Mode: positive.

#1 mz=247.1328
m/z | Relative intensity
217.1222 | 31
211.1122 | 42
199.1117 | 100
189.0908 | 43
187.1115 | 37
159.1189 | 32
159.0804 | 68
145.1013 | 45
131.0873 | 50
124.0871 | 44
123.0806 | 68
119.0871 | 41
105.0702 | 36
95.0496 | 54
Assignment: Unassigned. RT = 126 s

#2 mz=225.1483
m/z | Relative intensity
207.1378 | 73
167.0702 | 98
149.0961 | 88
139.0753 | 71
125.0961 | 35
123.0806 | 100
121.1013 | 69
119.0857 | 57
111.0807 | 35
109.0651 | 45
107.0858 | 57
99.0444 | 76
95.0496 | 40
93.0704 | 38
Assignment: Peaks explained: 207.1378 C13H19O2+, 167.0702 C9H11O3+, 149.0961 C10H13O+, 139.0753 C8H11O2+, 121.1013 C9H13+, 99.0444 C5H7O2+. Ion formula C13H21O3+; adduct and structure open. (p = 1.00). RT = 127 s

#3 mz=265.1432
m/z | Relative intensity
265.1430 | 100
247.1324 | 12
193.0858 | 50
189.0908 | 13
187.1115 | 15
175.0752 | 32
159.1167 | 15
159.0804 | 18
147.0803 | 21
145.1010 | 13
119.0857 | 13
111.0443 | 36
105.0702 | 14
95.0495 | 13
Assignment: Main product ions: 193.0858 C11H13O3+, 111.0443 C6H7O2+. Ion formula C15H21O4+; adduct and structure open. (p = 1.00). RT = 129 s

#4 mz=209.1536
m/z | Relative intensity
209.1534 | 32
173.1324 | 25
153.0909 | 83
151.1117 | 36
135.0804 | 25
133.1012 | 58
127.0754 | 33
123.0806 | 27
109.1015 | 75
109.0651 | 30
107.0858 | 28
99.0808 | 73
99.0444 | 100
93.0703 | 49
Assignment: Main product ions: 153.0909 C9H13O2+, 109.1015 C8H13+, 99.0444 C5H7O2+. Ion formula C13H21O2+; adduct and structure open. (p = 1.00). RT = 132 s

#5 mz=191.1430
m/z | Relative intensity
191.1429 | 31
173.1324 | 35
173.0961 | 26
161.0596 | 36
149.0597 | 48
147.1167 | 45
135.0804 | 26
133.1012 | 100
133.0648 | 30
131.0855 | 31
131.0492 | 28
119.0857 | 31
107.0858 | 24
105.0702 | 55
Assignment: Fragment formulas: 133.1012 C10H13+, 105.0702 C8H9+. Ion formula C13H19O+; adduct and structure open. (p = 1.00). RT = 134 s.
Ranked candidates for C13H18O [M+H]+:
- 4-[(E)-but-2-enylidene]-3,5,5-trimethylcyclohex-2-en-1-one, CC=CC=C1C(C)=CC(=O)CC1(C)C 12%
- 4-(6,6-dimethyl-2-bicyclo[3.1.1]hept-2-enyl)but-3-en-2-one, CC(=O)C=CC1=CCC2CC1C2(C)C 8%
- other 80%

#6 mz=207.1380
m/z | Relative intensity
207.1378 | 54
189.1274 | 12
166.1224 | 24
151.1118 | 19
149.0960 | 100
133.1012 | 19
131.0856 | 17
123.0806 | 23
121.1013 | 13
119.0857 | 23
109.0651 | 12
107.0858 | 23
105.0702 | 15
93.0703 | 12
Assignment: Peaks explained: 149.0960 C10H13O+, 119.0857 C9H11+, 107.0858 C8H11+. Ion formula C13H19O2+; adduct and structure open. (p = 1.00). RT = 126 s

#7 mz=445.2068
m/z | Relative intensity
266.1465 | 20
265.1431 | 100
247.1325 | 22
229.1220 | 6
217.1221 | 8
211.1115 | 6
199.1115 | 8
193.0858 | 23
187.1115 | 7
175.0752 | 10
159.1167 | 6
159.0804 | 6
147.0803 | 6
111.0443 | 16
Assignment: The precursor loses C6H12O6 (a hexose) to 265.1431. Level 2: C21H32O10 | [M+H]+ | CC(C=CC1(O)C2(C)COC1(C)CC(OC1OC(CO)C(O)C(O)C1O)C2)=CC(=O)O Stereochemistry is not determined. Belongs to Lipids and lipid-like molecules > Prenol lipids. RT = 127 s

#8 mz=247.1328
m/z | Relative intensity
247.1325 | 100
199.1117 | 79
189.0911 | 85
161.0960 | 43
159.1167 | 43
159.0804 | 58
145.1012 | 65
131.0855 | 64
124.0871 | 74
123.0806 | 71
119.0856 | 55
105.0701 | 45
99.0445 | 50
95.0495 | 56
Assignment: Assigned ions: 199.1117 C14H15O+, 189.0911 C12H13O2+, 159.0804 C11H11O+, 145.1012 C11H13+, 131.0855 C10H11+, 95.0495 C6H7O+. Ion formula C15H19O3+; adduct and structure open. (p = 1.00). RT = 131 s

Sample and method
Listed for the study as a whole: Homo sapiens, environmental samples
Mass spectrometer: Orbitrap (Q-Exactive)
Study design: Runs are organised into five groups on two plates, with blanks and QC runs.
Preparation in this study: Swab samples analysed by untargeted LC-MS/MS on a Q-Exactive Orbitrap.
Sample: material: swab
MassIVE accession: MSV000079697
